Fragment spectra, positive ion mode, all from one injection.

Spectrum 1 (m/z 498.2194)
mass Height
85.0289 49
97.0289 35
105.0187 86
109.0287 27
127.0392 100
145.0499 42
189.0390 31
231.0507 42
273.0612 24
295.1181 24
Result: Likely formula C20H32O13 ([M+NH4]+, ion C20H36NO13+). It comes off at 284 s.
Annotated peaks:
- 85.0289 C4H5O2+
- 97.0289 C5H5O2+
- 105.0187 C3H5O4+
- 109.0287 C6H5O2+
- 127.0392 C6H7O3+
- 145.0499 C6H9O4+
- 189.0390 C7H9O6+
- 231.0507 C9H11O7+
- 273.0612 C11H13O8+

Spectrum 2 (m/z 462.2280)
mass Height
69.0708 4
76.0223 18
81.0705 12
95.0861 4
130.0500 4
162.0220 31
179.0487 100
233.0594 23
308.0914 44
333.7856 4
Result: Level 2: C20H35N3O7S | [M+H]+ | CCCCCCCCCC(=O)NC(CCC(=O)NC(CS)C(=O)NCC(=O)O)C(=O)O. It comes off at 289 s.
Annotated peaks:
- 76.0223 C2H6NS+
- 81.0705 C6H9+
- 95.0861 C7H11+
- 130.0500 C5H8NO3+
- 162.0220 C5H8NO3S+
- 308.0914 C10H18N3O6S+

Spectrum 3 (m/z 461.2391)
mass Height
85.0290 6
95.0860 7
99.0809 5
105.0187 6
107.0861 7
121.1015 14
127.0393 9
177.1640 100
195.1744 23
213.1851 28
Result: The ion is C22H37O10+. It comes off at 294 s.
Annotated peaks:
- 85.0290 C4H5O2+
- 95.0860 C7H11+
- 99.0809 C6H11O+
- 105.0187 C3H5O4+
- 107.0861 C8H11+
- 121.1015 C9H13+
- 127.0393 C6H7O3+
- 177.1640 C13H21+
- 195.1744 C13H23O+
- 213.1851 C13H25O2+

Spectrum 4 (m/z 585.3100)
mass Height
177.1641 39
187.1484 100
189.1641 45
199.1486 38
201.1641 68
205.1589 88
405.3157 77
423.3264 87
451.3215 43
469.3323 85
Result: Likely formula C30H48O9S ([M+H]+, ion C30H49O9S+). It comes off at 303 s.
Annotated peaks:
- 177.1641 C13H21+
- 187.1484 C14H19+
- 189.1641 C14H21+
- 199.1486 C15H19+
- 201.1641 C15H21+
- 205.1589 C14H21O+
- 405.3157 C29H41O+
- 423.3264 C29H43O2+

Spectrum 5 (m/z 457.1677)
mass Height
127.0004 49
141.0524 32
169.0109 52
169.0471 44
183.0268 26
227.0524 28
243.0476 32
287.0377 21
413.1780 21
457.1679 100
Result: Likely formula C19H30O11 ([M+Na]+, ion C19H30NaO11+). It comes off at 305 s.
Annotated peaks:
- 127.0004 C3H4NaO4+
- 141.0524 C5H10NaO3+
- 169.0109 C5H6NaO5+
- 169.0471 C6H10NaO4+
- 183.0268 C6H8NaO5+
- 227.0524 C8H12NaO6+
- 243.0476 C8H12NaO7+
- 287.0377 C9H12NaO9+
- 413.1780 C18H30NaO9+ (loss of CO2)
- 457.1679 C19H30NaO11+ precursor

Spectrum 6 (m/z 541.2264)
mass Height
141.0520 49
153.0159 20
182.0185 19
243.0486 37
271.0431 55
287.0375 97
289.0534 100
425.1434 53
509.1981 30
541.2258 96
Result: Likely formula C24H38O12 ([M+Na]+, ion C24H38NaO12+). It comes off at 309 s.
Annotated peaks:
- 141.0520 C5H10NaO3+
- 153.0159 C5H6NaO4+
- 243.0486 C8H12NaO7+
- 271.0431 C9H12NaO8+
- 287.0375 C9H12NaO9+
- 289.0534 C9H14NaO9+
- 425.1434 C18H26NaO10+
- 509.1981 C23H34NaO11+ (loss of CH4O)
- 541.2258 C24H38NaO12+ precursor

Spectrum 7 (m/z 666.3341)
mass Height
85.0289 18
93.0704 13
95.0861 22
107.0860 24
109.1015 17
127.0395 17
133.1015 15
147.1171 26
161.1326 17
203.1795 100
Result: Likely formula C30H48O15 ([M+NH4]+, ion C30H52NO15+). It comes off at 315 s.
Annotated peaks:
- 85.0289 C4H5O2+
- 93.0704 C7H9+
- 95.0861 C7H11+
- 107.0860 C8H11+
- 109.1015 C8H13+
- 127.0395 C6H7O3+
- 133.1015 C10H13+
- 147.1171 C11H15+
- 161.1326 C12H17+
- 203.1795 C15H23+

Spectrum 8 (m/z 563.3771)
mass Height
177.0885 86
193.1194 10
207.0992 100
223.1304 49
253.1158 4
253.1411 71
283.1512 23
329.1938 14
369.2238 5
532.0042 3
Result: No confident match or formula. It comes off at 337 s.

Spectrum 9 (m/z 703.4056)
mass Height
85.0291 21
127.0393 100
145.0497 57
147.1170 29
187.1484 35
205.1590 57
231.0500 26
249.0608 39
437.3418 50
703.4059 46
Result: The ion is C39H59O11+. It comes off at 338 s.
Annotated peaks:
- 85.0291 C4H5O2+
- 127.0393 C6H7O3+
- 145.0497 C6H9O4+
- 147.1170 C11H15+
- 187.1484 C14H19+
- 205.1590 C14H21O+
- 231.0500 C9H11O7+
- 249.0608 C9H13O8+
- 437.3418 C30H45O2+
- 703.4059 C39H59O11+ precursor

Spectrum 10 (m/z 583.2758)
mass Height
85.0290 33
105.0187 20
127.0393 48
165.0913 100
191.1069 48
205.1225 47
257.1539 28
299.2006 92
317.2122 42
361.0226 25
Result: Likely formula C29H42O12 ([M+H]+, ion C29H43O12+). Class: Prenol lipids. It comes off at 339 s.
Annotated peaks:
- 85.0290 C4H5O2+
- 105.0187 C3H5O4+
- 127.0393 C6H7O3+
- 165.0913 C10H13O2+
- 191.1069 C12H15O2+
- 205.1225 C13H17O2+
- 257.1539 C17H21O2+
- 299.2006 C20H27O2+
- 317.2122 C20H29O3+

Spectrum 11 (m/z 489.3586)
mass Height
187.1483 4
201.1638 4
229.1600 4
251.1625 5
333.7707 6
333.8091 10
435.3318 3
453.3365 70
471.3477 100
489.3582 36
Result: The ion is C30H49O5+. It comes off at 347 s.
Annotated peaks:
- 187.1483 C14H19+
- 201.1638 C15H21+
- 453.3365 C30H45O3+ (loss of 2 H2O)
- 471.3477 C30H47O4+ (loss of H2O)
- 489.3582 C30H49O5+ precursor

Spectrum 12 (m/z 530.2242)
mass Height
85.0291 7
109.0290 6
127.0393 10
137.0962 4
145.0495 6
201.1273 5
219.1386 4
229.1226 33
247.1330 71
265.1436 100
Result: Likely formula C24H32O12 ([M+NH4]+, ion C24H36NO12+). It comes off at 350 s.
Annotated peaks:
- 85.0291 C4H5O2+
- 109.0290 C6H5O2+
- 127.0393 C6H7O3+
- 145.0495 C6H9O4+
- 201.1273 C14H17O+
- 219.1386 C14H19O2+
- 229.1226 C15H17O2+
- 247.1330 C15H19O3+
- 265.1436 C15H21O4+

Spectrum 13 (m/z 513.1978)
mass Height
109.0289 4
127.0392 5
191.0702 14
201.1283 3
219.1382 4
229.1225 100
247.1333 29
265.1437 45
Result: The ion is C24H33O12+. It comes off at 351 s.
Annotated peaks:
- 109.0289 C6H5O2+
- 127.0392 C6H7O3+
- 191.0702 C11H11O3+
- 219.1382 C14H19O2+
- 229.1225 C15H17O2+
- 247.1333 C15H19O3+
- 265.1437 C15H21O4+

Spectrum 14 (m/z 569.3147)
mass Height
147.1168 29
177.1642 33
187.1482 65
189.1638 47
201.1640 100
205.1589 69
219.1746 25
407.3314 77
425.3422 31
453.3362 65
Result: Likely formula C30H48O8S ([M+H]+, ion C30H49O8S+). It comes off at 358 s.
Annotated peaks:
- 147.1168 C11H15+
- 177.1642 C13H21+
- 187.1482 C14H19+
- 189.1638 C14H21+
- 201.1640 C15H21+
- 205.1589 C14H21O+
- 219.1746 C15H23O+
- 407.3314 C29H43O+
- 425.3422 C29H45O2+

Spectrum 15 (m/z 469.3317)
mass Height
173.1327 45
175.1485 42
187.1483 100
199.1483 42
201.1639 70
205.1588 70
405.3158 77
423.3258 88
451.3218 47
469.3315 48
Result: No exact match. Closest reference: Asiatic Acid, CC1CCC2(C(=O)O)CCC3(C)C(=CCC4C5(C)CC(O)C(O)C(C)(CO)C5CCC43C)C2C1C ([M+H-H2O]+ 471.3469), shifted by -2.0157 (-H2). Ion formula C30H45O4+. Treat the relationship as a lead only. It comes off at 401 s.
Annotated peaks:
- 173.1327 C13H17+
- 175.1485 C13H19+
- 187.1483 C14H19+
- 199.1483 C15H19+
- 201.1639 C15H21+
- 205.1588 C14H21O+
- 405.3158 C29H41O+ (loss of CH2O2 + H2O)
- 423.3258 C29H43O2+ (loss of CH2O2)
- 451.3218 C30H43O3+ (loss of H2O)
- 469.3315 C30H45O4+ precursor

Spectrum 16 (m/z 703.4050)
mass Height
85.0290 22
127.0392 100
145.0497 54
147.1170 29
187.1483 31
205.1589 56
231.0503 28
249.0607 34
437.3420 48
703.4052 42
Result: The ion is C39H59O11+. It comes off at 401 s.
Annotated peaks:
- 85.0290 C4H5O2+
- 127.0392 C6H7O3+
- 145.0497 C6H9O4+
- 147.1170 C11H15+
- 187.1483 C14H19+
- 205.1589 C14H21O+
- 231.0503 C9H11O7+
- 249.0607 C9H13O8+
- 437.3420 C30H45O2+
- 703.4052 C39H59O11+ precursor

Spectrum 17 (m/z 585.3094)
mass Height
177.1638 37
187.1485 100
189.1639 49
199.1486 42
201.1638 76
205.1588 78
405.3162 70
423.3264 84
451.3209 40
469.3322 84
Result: Likely formula C30H48O9S ([M+H]+, ion C30H49O9S+). It comes off at 402 s.
Annotated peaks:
- 177.1638 C13H21+
- 187.1485 C14H19+
- 189.1639 C14H21+
- 199.1486 C15H19+
- 201.1638 C15H21+
- 205.1588 C14H21O+
- 405.3162 C29H41O+
- 423.3264 C29H43O2+

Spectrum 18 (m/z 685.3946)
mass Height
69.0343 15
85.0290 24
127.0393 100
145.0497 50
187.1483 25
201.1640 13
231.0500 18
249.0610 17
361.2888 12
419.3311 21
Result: The ion is C39H57O10+. Another ion of the same compound would help confirm this. It comes off at 402 s.
Annotated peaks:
- 69.0343 C4H5O+
- 85.0290 C4H5O2+
- 127.0393 C6H7O3+
- 145.0497 C6H9O4+
- 187.1483 C14H19+
- 201.1640 C15H21+
- 231.0500 C9H11O7+
- 249.0610 C9H13O8+
- 361.2888 C27H37+
- 419.3311 C30H43O+

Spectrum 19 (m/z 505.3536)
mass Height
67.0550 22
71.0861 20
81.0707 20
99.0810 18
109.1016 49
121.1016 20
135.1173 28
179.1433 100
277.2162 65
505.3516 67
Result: The ion is C30H49O6+. It comes off at 457 s.
Annotated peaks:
- 67.0550 C5H7+
- 71.0861 C5H11+
- 81.0707 C6H9+
- 99.0810 C6H11O+
- 109.1016 C8H13+
- 121.1016 C9H13+
- 135.1173 C10H15+
- 179.1433 C12H19O+
- 277.2162 C18H29O2+
- 505.3516 C30H49O6+ precursor

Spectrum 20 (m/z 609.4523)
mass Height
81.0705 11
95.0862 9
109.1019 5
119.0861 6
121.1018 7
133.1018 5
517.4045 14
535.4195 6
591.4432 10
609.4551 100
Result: Best ion formula, uncertain: C39H61O5+. It comes off at 459 s.
Annotated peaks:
- 81.0705 C6H9+
- 95.0862 C7H11+
- 109.1019 C8H13+
- 119.0861 C9H11+
- 121.1018 C9H13+
- 133.1018 C10H13+
- 517.4045 C36H53O2+ (loss of C3H8O3)
- 591.4432 C39H59O4+ (loss of H2O)
- 609.4551 C39H61O5+ precursor

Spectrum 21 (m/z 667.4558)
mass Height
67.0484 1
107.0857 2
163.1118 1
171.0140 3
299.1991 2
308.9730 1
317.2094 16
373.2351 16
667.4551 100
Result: Likely formula C39H64O7 ([M+Na]+, ion C39H64NaO7+). It comes off at 460 s.
Chance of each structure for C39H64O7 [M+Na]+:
- DG(9D3/9D3/0:0), CCCc1oc(CCCCCCCCC(=O)OCC(CO)OC(=O)CCCCCCCCc2oc(CCC)c(C)c2C)c(C)c1C, p=0.48
- CCCCCCc1ccc(CCCCCCCC(=O)OCC(O)COC(=O)CCCCCCCc2ccc(CCCCCC)o2)o1, p=0.04
- something else, p=0.48
Annotated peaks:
- 107.0857 C8H11+
- 163.1118 C11H15O+
- 299.1991 C18H28NaO2+
- 317.2094 C18H30NaO3+
- 373.2351 C21H34NaO4+
- 667.4551 C39H64NaO7+ precursor

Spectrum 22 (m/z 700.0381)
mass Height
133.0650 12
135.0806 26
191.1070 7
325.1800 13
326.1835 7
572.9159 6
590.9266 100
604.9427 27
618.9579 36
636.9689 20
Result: C21H24BrFN5O16+ fits the precursor and fragments; [M+H]+ of C21H23BrFN5O16. Structure not assigned. It comes off at 463 s.
Annotated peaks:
- 133.0650 C9H9O+
- 135.0806 C9H11O+
- 590.9266 C19H11BrFNO15+•
- 604.9427 C18H11BrFN4O14+ (loss of C3H13NO2)
- 618.9579 C19H13BrFN4O14+ (loss of C2H11NO2)
- 636.9689 C19H15BrFN4O15+ (loss of C2H9NO)

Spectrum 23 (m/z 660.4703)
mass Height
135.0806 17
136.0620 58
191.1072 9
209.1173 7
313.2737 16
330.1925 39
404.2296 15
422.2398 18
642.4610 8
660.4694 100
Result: Likely formula C36H61N5O6 ([M+H]+, ion C36H62N5O6+). Class: Imidazopyrimidines. It comes off at 472 s.
Annotated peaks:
- 135.0806 C9H11O+
- 136.0620 C5H6N5+
- 191.1072 C12H15O2+
- 209.1173 C12H17O3+
- 313.2737 C19H37O3+
- 404.2296 C20H30N5O4+
- 422.2398 C20H32N5O5+
- 642.4610 C36H60N5O5+ (loss of H2O)
- 660.4694 C36H62N5O6+ precursor

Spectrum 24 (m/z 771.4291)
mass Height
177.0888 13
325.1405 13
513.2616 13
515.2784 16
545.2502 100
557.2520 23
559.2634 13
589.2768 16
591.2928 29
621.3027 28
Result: Unassigned. It comes off at 473 s.

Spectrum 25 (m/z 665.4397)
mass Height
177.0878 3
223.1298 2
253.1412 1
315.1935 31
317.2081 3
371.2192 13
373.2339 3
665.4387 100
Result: Unknown. It comes off at 482 s.

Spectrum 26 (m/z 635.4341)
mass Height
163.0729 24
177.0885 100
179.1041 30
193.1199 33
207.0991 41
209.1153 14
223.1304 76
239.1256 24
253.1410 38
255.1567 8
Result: Unknown. It comes off at 493 s.

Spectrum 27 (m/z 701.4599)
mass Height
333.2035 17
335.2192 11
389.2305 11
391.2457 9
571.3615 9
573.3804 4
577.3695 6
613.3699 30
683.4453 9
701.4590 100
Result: Likely formula C39H66O9 ([M+Na]+, ion C39H66NaO9+). It comes off at 497 s.
Annotated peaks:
- 333.2035 C18H30NaO4+
- 335.2192 C18H32NaO4+
- 389.2305 C21H34NaO5+
- 391.2457 C21H36NaO5+
- 571.3615 C32H52NaO7+
- 573.3804 C34H53O7+
- 577.3695 C31H54NaO8+
- 613.3699 C34H54NaO8+ (loss of C5H12O)
- 701.4590 C39H66NaO9+ precursor

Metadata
Organism or sample type: Melissa officinalis
Instrument: Orbitrap Fusion
This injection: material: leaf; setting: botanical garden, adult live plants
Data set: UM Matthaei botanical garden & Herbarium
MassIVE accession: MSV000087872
